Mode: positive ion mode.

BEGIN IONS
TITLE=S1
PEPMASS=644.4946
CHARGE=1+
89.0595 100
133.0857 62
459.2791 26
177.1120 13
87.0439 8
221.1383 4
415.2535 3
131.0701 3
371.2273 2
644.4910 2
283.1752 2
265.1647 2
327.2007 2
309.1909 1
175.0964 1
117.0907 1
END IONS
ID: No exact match. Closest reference: Polidocanol, CCCCCCCCCCCCOCCOCCOCCOCCOCCOCCOCCOCCOCCO ([M+NH4]+ 600.4681), shifted by +44.0262 (+C2H4O). So [M+NH4]+ of C32H66O11. The formula is firmer than the structure. It comes off at 13.4 min.
Peak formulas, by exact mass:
  644.4910 C32H70NO11+ (precursor)
  459.2791 C20H43O11+ (loss of C12H27N)
  415.2535 C18H39O10+
  371.2273 C16H35O9+
  327.2007 C14H31O8+
  309.1909 C14H29O7+
  283.1752 C12H27O7+
  265.1647 C12H25O6+
  221.1383 C10H21O5+
  175.0964 C8H15O4+
  131.0701 C6H11O3+
  117.0907 C6H13O2+
  89.0595 C4H9O2+
  87.0439 C4H7O2+

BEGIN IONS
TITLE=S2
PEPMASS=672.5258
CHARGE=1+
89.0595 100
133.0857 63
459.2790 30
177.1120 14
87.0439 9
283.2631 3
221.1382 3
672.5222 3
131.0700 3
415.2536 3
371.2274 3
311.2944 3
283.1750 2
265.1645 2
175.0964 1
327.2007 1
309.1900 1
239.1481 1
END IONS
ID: Likely formula C34H70O11 ([M+NH4]+, ion C34H74NO11+). It comes off at 13.4 min.
Peak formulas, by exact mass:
  672.5222 C34H74NO11+ (precursor)
  459.2790 C20H43O11+
  89.0595 C4H9O2+
  87.0439 C4H7O2+
Possible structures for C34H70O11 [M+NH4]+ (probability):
  CCCCCCCCCCCCCCOCCOCCOCCOCCOCCOCCOCCOCCOCCOCCO, p=28%
  CCCCCCCCCCCCC(C)OCCOCCOCCOCCOCCOCCOCCOCCOCCOCCO (in silico), p=5%
  none of these, p=67%

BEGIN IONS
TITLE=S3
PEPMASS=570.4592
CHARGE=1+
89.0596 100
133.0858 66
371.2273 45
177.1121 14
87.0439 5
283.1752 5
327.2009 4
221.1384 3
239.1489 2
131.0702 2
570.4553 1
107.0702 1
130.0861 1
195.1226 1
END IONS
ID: Likely formula C29H60O9 ([M+NH4]+, ion C29H64NO9+). It comes off at 13.4 min.
Peak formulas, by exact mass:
  570.4553 C29H64NO9+ (precursor)
  371.2273 C16H35O9+ (loss of C13H29N)
  327.2009 C14H31O8+
  283.1752 C12H27O7+
  89.0596 C4H9O2+
  87.0439 C4H7O2+
Possible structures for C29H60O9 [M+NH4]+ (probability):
  CCCCCCCCCCCC(C)OCCOCCOCCOCCOCCOCCOCCOCCO, p=26%
  CCCCCCCCCCCCCOCCOCCOCCOCCOCCOCCOCCOCCO, p=14%
  CCCCCCCCCCC(CC)OCCOCCOCCOCCOCCOCCOCCOCCO (in silico), p=4%
  CCCCCCC(CCCCCC)OCCOCCOCCOCCOCCOCCOCCOCCO (in silico), p=3%
  none of these, p=53%

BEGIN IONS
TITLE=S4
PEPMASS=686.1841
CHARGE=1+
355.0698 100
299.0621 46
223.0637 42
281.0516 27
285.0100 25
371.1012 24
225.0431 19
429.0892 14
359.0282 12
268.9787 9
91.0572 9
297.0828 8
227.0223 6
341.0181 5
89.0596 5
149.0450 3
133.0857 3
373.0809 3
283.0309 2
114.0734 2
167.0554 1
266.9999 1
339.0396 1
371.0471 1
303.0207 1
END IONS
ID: Unassigned. It comes off at 13.4 min.

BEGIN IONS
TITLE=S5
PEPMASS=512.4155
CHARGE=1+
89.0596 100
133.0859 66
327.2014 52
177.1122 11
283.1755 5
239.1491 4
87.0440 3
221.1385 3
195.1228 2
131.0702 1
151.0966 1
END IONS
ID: Likely formula C26H54O8 ([M+NH4]+, ion C26H58NO8+). It comes off at 13.4 min.
Peak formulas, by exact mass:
  327.2014 C14H31O8+ (loss of C12H27N)
  283.1755 C12H27O7+
  239.1491 C10H23O6+
  89.0596 C4H9O2+
Possible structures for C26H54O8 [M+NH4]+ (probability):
  Dodecylheptaglycol, CCCCCCCCCCCCOCCOCCOCCOCCOCCOCCOCCO, p=30%
  CCCCCCCCCCC(C)OCCOCCOCCOCCOCCOCCOCCO (in silico), p=5%
  none of these, p=65%

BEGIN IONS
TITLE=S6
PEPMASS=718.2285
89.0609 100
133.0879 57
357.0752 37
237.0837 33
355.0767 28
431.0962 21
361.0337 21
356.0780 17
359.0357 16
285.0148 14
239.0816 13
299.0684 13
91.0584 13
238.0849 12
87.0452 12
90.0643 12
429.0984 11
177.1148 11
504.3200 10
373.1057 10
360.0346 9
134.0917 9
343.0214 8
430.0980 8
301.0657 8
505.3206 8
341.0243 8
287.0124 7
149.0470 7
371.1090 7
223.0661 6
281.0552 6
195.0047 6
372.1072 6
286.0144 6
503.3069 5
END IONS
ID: Unassigned. It comes off at 13.4 min.

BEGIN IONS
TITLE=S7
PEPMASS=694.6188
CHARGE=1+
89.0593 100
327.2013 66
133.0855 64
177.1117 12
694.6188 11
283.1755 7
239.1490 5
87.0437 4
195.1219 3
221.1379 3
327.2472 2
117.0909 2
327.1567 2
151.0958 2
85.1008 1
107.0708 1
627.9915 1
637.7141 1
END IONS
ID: Unknown. It comes off at 13.5 min.

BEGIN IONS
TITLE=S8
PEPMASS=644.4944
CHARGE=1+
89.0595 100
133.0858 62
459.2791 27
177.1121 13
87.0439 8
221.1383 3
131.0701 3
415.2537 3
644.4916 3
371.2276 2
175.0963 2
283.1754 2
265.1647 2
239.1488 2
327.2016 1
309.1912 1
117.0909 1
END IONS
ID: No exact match. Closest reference: Polidocanol, CCCCCCCCCCCCOCCOCCOCCOCCOCCOCCOCCOCCOCCO ([M+NH4]+ 600.4681), shifted by +44.0262 (+C2H4O). So [M+NH4]+ of C32H66O11. The formula is firmer than the structure. It comes off at 13.5 min.
Peak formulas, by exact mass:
  644.4916 C32H70NO11+ (precursor)
  459.2791 C20H43O11+ (loss of C12H27N)
  415.2537 C18H39O10+
  371.2276 C16H35O9+
  327.2016 C14H31O8+
  309.1912 C14H29O7+
  283.1754 C12H27O7+
  265.1647 C12H25O6+
  239.1488 C10H23O6+
  221.1383 C10H21O5+
  175.0963 C8H15O4+
  131.0701 C6H11O3+
  117.0909 C6H13O2+
  89.0595 C4H9O2+
  87.0439 C4H7O2+

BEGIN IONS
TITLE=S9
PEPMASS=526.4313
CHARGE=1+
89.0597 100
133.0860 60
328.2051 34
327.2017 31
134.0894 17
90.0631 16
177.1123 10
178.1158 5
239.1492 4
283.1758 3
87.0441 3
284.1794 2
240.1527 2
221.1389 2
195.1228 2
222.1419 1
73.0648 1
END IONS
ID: Likely formula C27H56O8 ([M+NH4]+, ion C27H60NO8+). It comes off at 13.5 min.
Peak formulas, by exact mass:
  327.2017 C14H31O8+ (loss of C13H29N)
Possible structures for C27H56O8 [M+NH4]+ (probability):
  CCCCCCCCCCCCCOCCOCCOCCOCCOCCOCCOCCO, p=18%
  CCCCCCCCCCCC(C)OCCOCCOCCOCCOCCOCCOCCO (in silico), p=6%
  none of these, p=76%

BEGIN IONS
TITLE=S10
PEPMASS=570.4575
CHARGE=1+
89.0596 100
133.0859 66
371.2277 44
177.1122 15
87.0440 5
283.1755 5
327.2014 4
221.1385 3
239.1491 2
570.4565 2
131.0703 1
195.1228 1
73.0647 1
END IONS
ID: Likely formula C29H60O9 ([M+NH4]+, ion C29H64NO9+). It comes off at 13.5 min.
Peak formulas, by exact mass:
  570.4565 C29H64NO9+ (precursor)
  371.2277 C16H35O9+ (loss of C13H29N)
  327.2014 C14H31O8+
  283.1755 C12H27O7+
  89.0596 C4H9O2+
  87.0440 C4H7O2+
Possible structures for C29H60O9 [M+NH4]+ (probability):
  CCCCCCCCCCCC(C)OCCOCCOCCOCCOCCOCCOCCOCCO, p=26%
  CCCCCCCCCCCCCOCCOCCOCCOCCOCCOCCOCCOCCO, p=14%
  CCCCCCCCCCC(CC)OCCOCCOCCOCCOCCOCCOCCOCCO (in silico), p=4%
  CCCCCCC(CCCCCC)OCCOCCOCCOCCOCCOCCOCCOCCO (in silico), p=3%
  none of these, p=53%

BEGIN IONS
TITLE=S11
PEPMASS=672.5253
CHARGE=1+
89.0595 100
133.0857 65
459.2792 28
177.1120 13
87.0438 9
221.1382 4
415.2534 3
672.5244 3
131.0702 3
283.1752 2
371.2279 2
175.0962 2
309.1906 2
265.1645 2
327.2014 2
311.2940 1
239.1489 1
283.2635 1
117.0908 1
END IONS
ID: Likely formula C34H70O11 ([M+NH4]+, ion C34H74NO11+). It comes off at 13.5 min.
Peak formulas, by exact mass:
  672.5244 C34H74NO11+ (precursor)
  459.2792 C20H43O11+
  89.0595 C4H9O2+
  87.0438 C4H7O2+
Possible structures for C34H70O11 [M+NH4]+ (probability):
  CCCCCCCCCCCCCCOCCOCCOCCOCCOCCOCCOCCOCCOCCOCCO, p=28%
  CCCCCCCCCCCCC(C)OCCOCCOCCOCCOCCOCCOCCOCCOCCOCCO (in silico), p=5%
  none of these, p=67%

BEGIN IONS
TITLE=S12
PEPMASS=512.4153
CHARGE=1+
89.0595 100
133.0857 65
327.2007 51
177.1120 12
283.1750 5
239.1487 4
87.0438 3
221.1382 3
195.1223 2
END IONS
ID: Likely formula C26H54O8 ([M+NH4]+, ion C26H58NO8+). It comes off at 13.5 min.
Peak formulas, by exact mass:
  327.2007 C14H31O8+ (loss of C12H27N)
  283.1750 C12H27O7+
  239.1487 C10H23O6+
  89.0595 C4H9O2+
Possible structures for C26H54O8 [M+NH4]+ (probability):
  Dodecylheptaglycol, CCCCCCCCCCCCOCCOCCOCCOCCOCCOCCOCCO, p=30%
  CCCCCCCCCCC(C)OCCOCCOCCOCCOCCOCCOCCO (in silico), p=5%
  none of these, p=65%

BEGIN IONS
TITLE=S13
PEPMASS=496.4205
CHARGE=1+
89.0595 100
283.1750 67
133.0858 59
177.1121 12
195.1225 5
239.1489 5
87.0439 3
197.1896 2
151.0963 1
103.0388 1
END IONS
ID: Likely formula C26H54O7 ([M+NH4]+, ion C26H58NO7+). It comes off at 13.5 min.
Peak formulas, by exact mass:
  283.1750 C12H27O7+
  239.1489 C10H23O6+
  195.1225 C8H19O5+
Possible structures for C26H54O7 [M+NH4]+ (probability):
  3,6,9,12,15,18-Hexaoxadotriacontan-1-ol, CCCCCCCCCCCCCCOCCOCCOCCOCCOCCOCCO, p=30%
  CCCCCCCCCCCCC(C)OCCOCCOCCOCCOCCOCCO (in silico), p=7%
  none of these, p=63%

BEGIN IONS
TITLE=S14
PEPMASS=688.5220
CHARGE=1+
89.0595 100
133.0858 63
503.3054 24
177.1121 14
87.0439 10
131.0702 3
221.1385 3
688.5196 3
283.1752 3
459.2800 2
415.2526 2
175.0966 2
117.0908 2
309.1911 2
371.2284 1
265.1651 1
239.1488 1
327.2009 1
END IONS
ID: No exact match. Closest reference: Polidocanol, CCCCCCCCCCCCOCCOCCOCCOCCOCCOCCOCCOCCOCCO ([M+NH4]+ 600.4681), shifted by +88.0524 (+C4H8O2). So [M+NH4]+ of C34H70O12. The scaffold is a hypothesis. It comes off at 13.5 min.
Peak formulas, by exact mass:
  688.5196 C34H74NO12+ (precursor)
  503.3054 C22H47O12+ (loss of C12H27N)
  415.2526 C18H39O10+
  371.2284 C16H35O9+
  327.2009 C14H31O8+
  309.1911 C14H29O7+
  283.1752 C12H27O7+
  265.1651 C12H25O6+
  239.1488 C10H23O6+
  221.1385 C10H21O5+
  175.0966 C8H15O4+
  131.0702 C6H11O3+
  117.0908 C6H13O2+
  89.0595 C4H9O2+
  87.0439 C4H7O2+

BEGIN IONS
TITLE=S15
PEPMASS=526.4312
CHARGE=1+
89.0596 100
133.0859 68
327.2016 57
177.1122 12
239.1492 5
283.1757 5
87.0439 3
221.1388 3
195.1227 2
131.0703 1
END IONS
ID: Likely formula C27H56O8 ([M+NH4]+, ion C27H60NO8+). It comes off at 13.5 min.
Peak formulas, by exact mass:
  327.2016 C14H31O8+ (loss of C13H29N)
  283.1757 C12H27O7+
  239.1492 C10H23O6+
Possible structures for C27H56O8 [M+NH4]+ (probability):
  CCCCCCCCCCCCCOCCOCCOCCOCCOCCOCCOCCO, p=19%
  CCCCCCCCCCCC(C)OCCOCCOCCOCCOCCOCCOCCO (in silico), p=10%
  none of these, p=71%

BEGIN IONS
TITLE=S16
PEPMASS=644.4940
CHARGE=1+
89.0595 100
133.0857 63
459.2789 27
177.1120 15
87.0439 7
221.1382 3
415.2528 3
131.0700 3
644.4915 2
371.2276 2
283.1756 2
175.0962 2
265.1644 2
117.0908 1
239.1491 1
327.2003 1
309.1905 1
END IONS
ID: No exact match. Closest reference: Polidocanol, CCCCCCCCCCCCOCCOCCOCCOCCOCCOCCOCCOCCOCCO ([M+NH4]+ 600.4681), shifted by +44.0262 (+C2H4O). Formula C32H66O11, [M+NH4]+. The scaffold is a hypothesis. It comes off at 13.6 min.
Peak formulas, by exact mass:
  644.4915 C32H70NO11+ (precursor)
  459.2789 C20H43O11+ (loss of C12H27N)
  415.2528 C18H39O10+
  371.2276 C16H35O9+
  327.2003 C14H31O8+
  309.1905 C14H29O7+
  283.1756 C12H27O7+
  265.1644 C12H25O6+
  239.1491 C10H23O6+
  221.1382 C10H21O5+
  175.0962 C8H15O4+
  131.0700 C6H11O3+
  117.0908 C6H13O2+
  89.0595 C4H9O2+
  87.0439 C4H7O2+

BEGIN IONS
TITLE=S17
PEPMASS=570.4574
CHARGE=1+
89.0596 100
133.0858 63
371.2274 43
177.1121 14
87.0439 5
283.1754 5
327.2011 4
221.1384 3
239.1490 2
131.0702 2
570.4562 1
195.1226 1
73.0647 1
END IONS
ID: Likely formula C29H60O9 ([M+NH4]+, ion C29H64NO9+). Class: Organooxygen compounds. It comes off at 13.6 min.
Peak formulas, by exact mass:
  570.4562 C29H64NO9+ (precursor)
  371.2274 C16H35O9+ (loss of C13H29N)
  327.2011 C14H31O8+
  283.1754 C12H27O7+
  89.0596 C4H9O2+
  87.0439 C4H7O2+
Possible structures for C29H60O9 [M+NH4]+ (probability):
  CCCCCCCCCCCC(C)OCCOCCOCCOCCOCCOCCOCCOCCO, p=26%
  CCCCCCCCCCCCCOCCOCCOCCOCCOCCOCCOCCOCCO, p=14%
  CCCCCCCCCCC(CC)OCCOCCOCCOCCOCCOCCOCCOCCO (in silico), p=4%
  CCCCCCC(CCCCCC)OCCOCCOCCOCCOCCOCCOCCOCCO (in silico), p=3%
  none of these, p=53%

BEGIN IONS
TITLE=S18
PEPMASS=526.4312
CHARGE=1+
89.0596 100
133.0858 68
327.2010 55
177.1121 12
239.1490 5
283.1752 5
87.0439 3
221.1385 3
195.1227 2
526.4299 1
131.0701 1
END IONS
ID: Likely formula C27H56O8 ([M+NH4]+, ion C27H60NO8+). It comes off at 13.6 min.
Peak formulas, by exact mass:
  526.4299 C27H60NO8+ (precursor)
  327.2010 C14H31O8+ (loss of C13H29N)
  283.1752 C12H27O7+
  239.1490 C10H23O6+
Possible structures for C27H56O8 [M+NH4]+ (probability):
  CCCCCCCCCCCCCOCCOCCOCCOCCOCCOCCOCCO, p=19%
  CCCCCCCCCCCC(C)OCCOCCOCCOCCOCCOCCOCCO (in silico), p=10%
  none of these, p=71%

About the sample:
Instrument: Orbitrap ID-X
Run details: run type: blank; method: Orbitrap ID-X LC-MS/MS
Project: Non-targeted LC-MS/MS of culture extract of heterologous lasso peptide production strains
